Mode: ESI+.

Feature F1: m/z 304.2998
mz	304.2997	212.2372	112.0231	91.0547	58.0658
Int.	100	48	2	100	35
label	precursor	C14H30N+ (C7H8 lost)	-	C7H7+	C3H8N+
What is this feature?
[M]+ of C21H38N: Benzododecinium, CCCCCCCCCCCC[N+](C)(C)Cc1ccccc1, or an isomer much like it. Likely class: Benzene and substituted derivatives. Elutes at 539 s.
Chance of each structure for C21H38N [M]+: Benzododecinium, CCCCCCCCCCCC[N+](C)(C)Cc1ccccc1 0.97; something else 0.03

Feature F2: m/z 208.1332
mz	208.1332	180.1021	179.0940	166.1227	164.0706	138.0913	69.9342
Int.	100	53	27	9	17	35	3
label	precursor	C10H14NO2+ (C2H4 lost)	C10H13NO2+•	C10H16NO+ (C2H2O lost)	C9H10NO2+ (C3H8 lost)	C8H12NO+ (C4H6O lost)	-
Best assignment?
Ion formula C12H18NO2+; adduct and structure open. Likely class: Organooxygen compounds. Elutes at 540 s.

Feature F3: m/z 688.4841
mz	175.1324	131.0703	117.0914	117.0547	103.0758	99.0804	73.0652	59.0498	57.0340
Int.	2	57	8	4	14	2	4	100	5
label	-	C6H11O3+	C6H13O2+	C5H9O3+	C5H11O2+	-	C4H9O+	C3H7O+	C3H5O+
Which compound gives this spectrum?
Likely formula C33H66O13 ([M+NH4]+, ion C33H70NO13+). Likely class: Organooxygen compounds. Elutes at 540 s.
Chance of each structure for C33H66O13 [M+NH4]+: CC(O)COC(C)COC(C)COC(C)COC(C)COC(C)COC(C)COC(C)COC(C)COC(C)COC(C)C(=O)O (in silico) 0.10; CC(O)COC(C)COC(C)COC(C)COC(C)COC(C)COC(C)COC(C)COC(C)COC(C)COCCC(=O)O 0.08; something else 0.82

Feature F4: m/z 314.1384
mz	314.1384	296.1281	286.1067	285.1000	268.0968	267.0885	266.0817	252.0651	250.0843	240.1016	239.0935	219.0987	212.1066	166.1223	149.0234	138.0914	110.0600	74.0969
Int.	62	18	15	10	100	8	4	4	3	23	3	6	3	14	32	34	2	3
label	precursor	C18H18NO3+ (H2O lost)	-	C16H15NO4+•	C16H14NO3+ (C2H6O lost)	-	C16H12NO3+ (C2H8O lost)	C15H10NO3+ (C3H10O lost)	-	C15H14NO2+ (C3H6O2 lost)	-	-	-	C10H16NO+ (C8H4O3 lost)	C8H5O3+ (C10H15NO lost)	C8H12NO+ (C10H8O3 lost)	C6H8NO+	-
Which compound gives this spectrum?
Level 3: C18H19NO4 | [M+H]+ | 2-[4-(Diethylamino)-2-hydroxybenzoyl]benzoic acid or isomer | CCN(CC)c1ccc(C(=O)c2ccccc2C(=O)O)c(O)c1. Elutes at 543 s.

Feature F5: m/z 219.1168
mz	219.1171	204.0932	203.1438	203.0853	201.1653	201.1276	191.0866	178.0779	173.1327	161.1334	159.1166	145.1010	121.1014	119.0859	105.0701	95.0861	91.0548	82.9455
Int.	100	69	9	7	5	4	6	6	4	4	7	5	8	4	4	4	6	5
label	precursor	C16H12+•	-	C16H11+ (CH4 lost)	-	-	C15H11+ (C2H4 lost)	-	-	-	-	-	-	C9H11+ (C8H4 lost)	C8H9+ (C9H6 lost)	-	C7H7+ (C10H8 lost)	-
Which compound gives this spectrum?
Ion formula C17H15+; adduct and structure open. Elutes at 545 s.

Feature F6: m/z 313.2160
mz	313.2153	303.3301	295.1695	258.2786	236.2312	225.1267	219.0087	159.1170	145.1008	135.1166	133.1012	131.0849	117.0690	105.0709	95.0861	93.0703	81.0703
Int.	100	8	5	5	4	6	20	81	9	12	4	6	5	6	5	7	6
label	precursor	-	-	-	-	-	-	C12H15+ (C9H14O2 lost)	C11H13+ (C10H16O2 lost)	C10H15+ (C11H14O2 lost)	C10H13+ (C11H16O2 lost)	C10H11+ (C11H18O2 lost)	C9H9+ (C12H20O2 lost)	C8H9+	C7H11+	C7H9+	C6H9+
Which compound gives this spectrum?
Ion formula C21H29O2+; adduct and structure open. Elutes at 545 s.

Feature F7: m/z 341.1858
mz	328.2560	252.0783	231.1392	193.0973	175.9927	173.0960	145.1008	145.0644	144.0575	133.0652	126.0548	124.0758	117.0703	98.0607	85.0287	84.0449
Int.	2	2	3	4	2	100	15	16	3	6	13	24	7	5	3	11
label	-	-	-	-	-	C12H13O+ (C8H12N2O2 lost)	C11H13+ (C9H12N2O3 lost)	C10H9O+ (C10H16N2O2 lost)	-	C9H9O+	C6H8NO2+	C7H10NO+	C9H9+	C5H8NO+	-	C4H6NO+
Best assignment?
Ion formula C20H25N2O3+; adduct and structure open. Elutes at 546 s.

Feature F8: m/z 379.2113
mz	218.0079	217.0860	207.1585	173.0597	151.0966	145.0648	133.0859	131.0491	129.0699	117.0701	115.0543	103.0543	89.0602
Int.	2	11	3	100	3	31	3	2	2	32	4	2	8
label	-	C13H13O3+ (C8H18O3 lost)	-	C11H9O2+	-	C10H9O+	-	-	-	C9H9+	C9H7+	-	-
What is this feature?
Likely formula C21H30O6 ([M+H]+, ion C21H31O6+). Likely class: Benzene and substituted derivatives. Elutes at 547 s.

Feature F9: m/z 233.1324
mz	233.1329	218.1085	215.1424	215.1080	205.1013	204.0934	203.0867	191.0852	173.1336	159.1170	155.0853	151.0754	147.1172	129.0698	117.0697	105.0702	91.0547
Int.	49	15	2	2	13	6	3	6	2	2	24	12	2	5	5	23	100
label	precursor	C17H14+•	-	-	C16H13+ (C2H4 lost)	-	-	C15H11+ (C3H6 lost)	-	-	C12H11+ (C6H6 lost)	-	-	C10H9+ (C8H8 lost)	C9H9+ (C9H8 lost)	C8H9+ (C10H8 lost)	C7H7+ (C11H10 lost)
What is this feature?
Ion formula C18H17+; adduct and structure open. Elutes at 548 s.

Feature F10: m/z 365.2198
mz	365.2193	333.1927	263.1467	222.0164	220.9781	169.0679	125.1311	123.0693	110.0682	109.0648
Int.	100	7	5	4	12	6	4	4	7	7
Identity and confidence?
Unassigned. Elutes at 550 s.

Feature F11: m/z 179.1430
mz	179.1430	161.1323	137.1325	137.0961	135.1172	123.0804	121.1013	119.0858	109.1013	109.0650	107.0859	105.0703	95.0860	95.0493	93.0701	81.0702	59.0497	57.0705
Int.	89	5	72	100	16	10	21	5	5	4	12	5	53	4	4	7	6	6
label	precursor	C12H17+ (H2O lost)	C10H17+ (C2H2O lost)	C9H13O+ (C3H6 lost)	C10H15+ (C2H4O lost)	C8H11O+ (C4H8 lost)	C9H13+ (C3H6O lost)	C9H11+ (C3H8O lost)	C8H13+ (C4H6O lost)	C7H9O+ (C5H10 lost)	C8H11+ (C4H8O lost)	C8H9+ (C4H10O lost)	C7H11+ (C5H8O lost)	-	C7H9+ (C5H10O lost)	C6H9+ (C6H10O lost)	C3H7O+ (C9H12 lost)	C4H9+ (C8H10O lost)
What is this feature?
Likely formula C12H18O ([M+H]+, ion C12H19O+). Elutes at 551 s.

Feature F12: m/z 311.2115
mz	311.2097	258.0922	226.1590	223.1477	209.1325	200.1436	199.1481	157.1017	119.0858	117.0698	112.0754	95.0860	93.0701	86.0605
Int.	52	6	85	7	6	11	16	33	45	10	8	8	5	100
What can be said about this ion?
No confident match or formula. Elutes at 551 s.

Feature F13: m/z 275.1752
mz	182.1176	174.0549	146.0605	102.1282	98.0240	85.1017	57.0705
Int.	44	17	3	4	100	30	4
label	C10H16NO2+ (C6H7N lost)	C10H8NO2+ (C6H15N lost)	-	C6H16N+ (C10H7NO2 lost)	C4H4NO2+ (C12H19N lost)	C6H13+ (C10H10N2O2 lost)	C4H9+
Annotation?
Likely formula C16H22N2O2 ([M+H]+, ion C16H23N2O2+). Likely class: Benzene and substituted derivatives. Elutes at 551 s.

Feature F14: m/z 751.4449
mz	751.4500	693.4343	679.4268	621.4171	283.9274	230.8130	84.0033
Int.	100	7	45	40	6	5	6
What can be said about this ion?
Unknown. Elutes at 552 s.

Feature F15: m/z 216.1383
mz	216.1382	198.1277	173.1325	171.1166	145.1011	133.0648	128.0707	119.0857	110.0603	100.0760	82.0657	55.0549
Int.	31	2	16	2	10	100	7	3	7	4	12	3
label	precursor	-	C13H17+ (HNCO lost)	-	C11H13+ (C3H5NO lost)	C9H9O+ (C5H9N lost)	-	-	C6H8NO+ (C8H10 lost)	C5H10NO+ (C9H8 lost)	C5H8N+ (C9H10O lost)	-
Which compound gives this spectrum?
Likely formula C14H17NO ([M+H]+, ion C14H18NO+). Elutes at 553 s.

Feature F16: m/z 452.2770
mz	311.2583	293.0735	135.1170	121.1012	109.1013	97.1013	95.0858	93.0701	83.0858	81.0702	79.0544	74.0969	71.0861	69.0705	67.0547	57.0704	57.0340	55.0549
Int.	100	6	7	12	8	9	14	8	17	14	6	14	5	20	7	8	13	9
label	C19H35O3+ (C2H8NO4P lost)	-	C10H15+	C9H13+	C8H13+	C7H13+	C7H11+	C7H9+	C6H11+	C6H9+	C6H7+	C4H12N+	C5H11+	C5H9+	C5H7+	C4H9+	C3H5O+	C4H7+
Annotation?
[M+H]+ of LPE 16:1, C21H42NO7P (rule-based lipid annotation). Elutes at 556 s.

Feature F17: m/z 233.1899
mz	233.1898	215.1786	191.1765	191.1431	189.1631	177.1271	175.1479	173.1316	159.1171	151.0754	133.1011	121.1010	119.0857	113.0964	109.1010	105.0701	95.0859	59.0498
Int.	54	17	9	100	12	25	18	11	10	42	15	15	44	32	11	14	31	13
label	precursor	-	-	C13H19O+ (C3H6 lost)	C14H21+ (C2H4O lost)	C12H17O+ (C4H8 lost)	C13H19+ (C3H6O lost)	-	C12H15+ (C4H10O lost)	-	C10H13+ (C6H12O lost)	C9H13+ (C7H12O lost)	C9H11+ (C7H14O lost)	C7H13O+ (C9H12 lost)	C8H13+ (C8H12O lost)	C8H9+ (C8H16O lost)	C7H11+ (C9H14O lost)	C3H7O+ (C13H18 lost)
Best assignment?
Ion formula C16H25O+; adduct and structure open. Elutes at 556 s.

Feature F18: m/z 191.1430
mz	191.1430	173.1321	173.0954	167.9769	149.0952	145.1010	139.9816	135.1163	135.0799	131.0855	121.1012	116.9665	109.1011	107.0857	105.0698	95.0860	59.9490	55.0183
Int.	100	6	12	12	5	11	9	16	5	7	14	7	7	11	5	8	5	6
label	precursor	C13H17+ (H2O lost)	-	-	-	C11H13+ (C2H6O lost)	-	C10H15+ (C3H4O lost)	C9H11O+ (C4H8 lost)	C10H11+ (C3H8O lost)	C9H13+ (C4H6O lost)	-	C8H13+ (C5H6O lost)	C8H11+ (C5H8O lost)	C8H9+ (C5H10O lost)	C7H11+ (C6H8O lost)	-	C3H3O+ (C10H16 lost)
What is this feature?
Ion formula C13H19O+; adduct and structure open. Elutes at 557 s.
Chance of each structure for C13H18O [M+H]+: Megastigmatrienone, C=CC=CC1C(C)=CC(=O)CC1(C)C 0.11; 10,10-dimethyltricyclo[7.1.1.02,7]undec-2-en-4-one, CC1(C)C2CC3CCC(=O)C=C3C1C2 0.08; 2-ethenyl-4,6,6-trimethylspiro[2.5]oct-4-en-8-one, C=CC1CC12C(=O)CC(C)(C)C=C2C 0.07; C=C1CCCC2C(C=O)=CCCC12C 0.05; something else 0.69

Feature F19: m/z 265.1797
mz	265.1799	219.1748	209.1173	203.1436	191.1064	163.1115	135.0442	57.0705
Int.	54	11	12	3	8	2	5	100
label	precursor	C15H23O+ (CH2O2 lost)	C12H17O3+ (C4H8 lost)	-	C12H15O2+ (C4H10O lost)	-	C8H7O2+ (C8H18O lost)	C4H9+
What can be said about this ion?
Likely formula C16H24O3 ([M+H]+, ion C16H25O3+). Elutes at 559 s.
Chance of each structure for C16H24O3 [M+H]+: 2-(3,5-ditert-butyl-4-hydroxyphenyl)acetic acid, CC(C)(C)c1cc(CC(=O)O)cc(C(C)(C)C)c1O 0.16; 1-(3,5-ditert-butyl-4-hydroxyphenyl)-2-hydroxyethanone, CC(C)(C)c1cc(C(=O)CO)cc(C(C)(C)C)c1O (in silico) 0.03; something else 0.81

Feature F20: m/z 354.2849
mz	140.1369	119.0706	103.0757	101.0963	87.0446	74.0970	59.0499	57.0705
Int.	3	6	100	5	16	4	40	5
label	-	C5H11O3+	C5H11O2+	C6H13O+	C4H7O2+	-	C3H7O+	C4H9+
What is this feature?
Likely formula C17H36O6 ([M+NH4]+, ion C17H40NO6+). Likely class: Organooxygen compounds. Elutes at 561 s.
Chance of each structure for C17H36O6 [M+NH4]+: CCCCOCCOCCOCOCCOCCOCCCC 0.42; something else 0.58

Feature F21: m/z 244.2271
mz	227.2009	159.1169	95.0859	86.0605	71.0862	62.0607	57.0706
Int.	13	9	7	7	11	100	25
label	C14H27O2+ (NH3 lost)	-	C7H11+ (C7H19NO2 lost)	C4H8NO+ (C10H22O lost)	C5H11+ (C9H19NO2 lost)	C2H8NO+ (C12H22O lost)	C4H9+ (C10H21NO2 lost)
Identity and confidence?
[M+H]+ of C14H29NO2: N-lauroylethanolamine, CCCCCCCCCCCC(=O)NCCO, or an isomer much like it. Likely class: Organonitrogen compounds. Elutes at 562 s.
Chance of each structure for C14H29NO2 [M+H]+: N-lauroylethanolamine, CCCCCCCCCCCC(=O)NCCO 0.91; something else 0.09

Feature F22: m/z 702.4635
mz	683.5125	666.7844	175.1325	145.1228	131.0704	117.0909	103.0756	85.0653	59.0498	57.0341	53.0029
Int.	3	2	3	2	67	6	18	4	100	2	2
label	-	-	-	-	C6H11O3+	C6H13O2+	C5H11O2+	-	C3H7O+	-	-
Identity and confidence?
Likely formula C33H64O14 ([M+NH4]+, ion C33H68NO14+). Likely class: Carboxylic acids and derivatives. Elutes at 563 s.

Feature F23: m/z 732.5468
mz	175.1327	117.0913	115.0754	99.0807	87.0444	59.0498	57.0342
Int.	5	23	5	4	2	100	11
label	C9H19O3+	C6H13O2+	C6H11O2+	C6H11O+	-	C3H7O+	C3H5O+
What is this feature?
[M+NH4]+ of C36H74O13: PPG (12), CC(O)COC(C)COC(C)COC(C)COC(C)COC(C)COC(C)COC(C)COC(C)COC(C)COC(C)COC(C)CO. Likely class: Organooxygen compounds. Elutes at 566 s.
Chance of each structure for C36H74O13 [M+NH4]+: PPG (12), CC(O)COC(C)COC(C)COC(C)COC(C)COC(C)COC(C)COC(C)COC(C)COC(C)COC(C)COC(C)CO 0.95; something else 0.05

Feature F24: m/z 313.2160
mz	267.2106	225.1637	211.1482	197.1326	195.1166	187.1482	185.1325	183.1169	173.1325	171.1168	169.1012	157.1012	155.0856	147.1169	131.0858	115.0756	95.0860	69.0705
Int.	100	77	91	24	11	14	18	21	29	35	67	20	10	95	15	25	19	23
label	C20H27+ (CH2O2 lost)	C17H21+ (C4H8O2 lost)	C16H19+ (C5H10O2 lost)	C15H17+ (C6H12O2 lost)	C15H15+ (C6H14O2 lost)	C14H19+ (C7H10O2 lost)	C14H17+ (C7H12O2 lost)	C14H15+ (C7H14O2 lost)	C13H17+ (C8H12O2 lost)	C13H15+ (C8H14O2 lost)	C13H13+ (C8H16O2 lost)	C12H13+ (C9H16O2 lost)	C12H11+ (C9H18O2 lost)	C11H15+ (C10H14O2 lost)	C10H11+ (C11H18O2 lost)	C6H11O2+ (C15H18 lost)	C7H11+	C5H9+
Annotation?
Ion formula C21H29O2+; adduct and structure open. Likely class: Prenol lipids. Elutes at 569 s.

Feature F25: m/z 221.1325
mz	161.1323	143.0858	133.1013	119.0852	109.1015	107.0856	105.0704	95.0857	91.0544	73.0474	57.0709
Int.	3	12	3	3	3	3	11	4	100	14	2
label	-	C11H11+ (C6H6 lost)	-	-	-	-	C8H9+ (C9H8 lost)	C7H11+ (C10H6 lost)	C7H7+ (C10H10 lost)	-	-
What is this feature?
Ion formula C17H17+; adduct and structure open. Elutes at 569 s.

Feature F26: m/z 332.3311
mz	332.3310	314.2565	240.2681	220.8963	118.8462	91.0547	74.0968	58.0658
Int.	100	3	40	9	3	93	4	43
label	precursor	-	C16H34N+ (C7H8 lost)	-	-	C7H7+	C4H12N+	C3H8N+
Which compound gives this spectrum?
[M]+ of C23H42N: Benzyl-dimethyl-tetradecylammonium, CCCCCCCCCCCCCC[N+](C)(C)Cc1ccccc1, or an isomer much like it. Likely class: Benzene and substituted derivatives. Elutes at 571 s.
Chance of each structure for C23H42N [M]+: Benzyl-dimethyl-tetradecylammonium, CCCCCCCCCCCCCC[N+](C)(C)Cc1ccccc1 0.96; something else 0.04

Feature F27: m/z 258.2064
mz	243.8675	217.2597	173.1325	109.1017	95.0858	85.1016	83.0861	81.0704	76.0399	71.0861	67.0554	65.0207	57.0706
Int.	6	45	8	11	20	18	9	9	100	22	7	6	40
label	-	-	-	C8H13+ (C6H15NO3 lost)	C7H11+ (C7H17NO3 lost)	C6H13+ (C8H15NO3 lost)	C6H11+ (C8H17NO3 lost)	C6H9+ (C8H19NO3 lost)	C2H6NO2+ (C12H22O lost)	C5H11+ (C9H17NO3 lost)	-	-	C4H9+
Identity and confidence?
Level 2: N-Lauroylglycine | C14H27NO3 | [M+H]+ | CCCCCCCCCCCC(=O)NCC(=O)O Branching and double-bond position are not determined by this spectrum. Compound class: Organic acids and derivatives / Carboxylic acids and derivatives. Elutes at 573 s.

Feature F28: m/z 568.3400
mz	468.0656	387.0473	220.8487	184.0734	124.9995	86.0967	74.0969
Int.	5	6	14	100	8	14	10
label	-	-	-	C5H15NO4P+	C2H6O4P+	C5H12N+	C4H12N+
Which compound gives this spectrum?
Ion formula C30H51NO7P+; adduct and structure open. Likely class: Glycerophospholipids. Elutes at 573 s.

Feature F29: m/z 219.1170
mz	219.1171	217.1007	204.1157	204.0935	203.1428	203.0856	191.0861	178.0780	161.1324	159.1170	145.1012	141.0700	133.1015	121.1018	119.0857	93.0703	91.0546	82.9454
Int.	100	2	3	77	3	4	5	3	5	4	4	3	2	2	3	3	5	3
label	precursor	-	-	C16H12+•	-	C16H11+ (CH4 lost)	C15H11+ (C2H4 lost)	-	-	-	-	-	-	-	-	-	C7H7+ (C10H8 lost)	-
What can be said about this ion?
Ion formula C17H15+; adduct and structure open. Elutes at 574 s.

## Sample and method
Source given for the study: environmental samples
MS platform: Q Exactive HF
Study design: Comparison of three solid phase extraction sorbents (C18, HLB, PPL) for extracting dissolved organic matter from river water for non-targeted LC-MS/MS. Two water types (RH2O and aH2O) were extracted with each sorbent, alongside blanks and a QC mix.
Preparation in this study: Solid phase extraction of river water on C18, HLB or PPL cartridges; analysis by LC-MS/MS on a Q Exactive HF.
Extract: HLB solid phase extraction
Material: river water dissolved organic matter
Dataset: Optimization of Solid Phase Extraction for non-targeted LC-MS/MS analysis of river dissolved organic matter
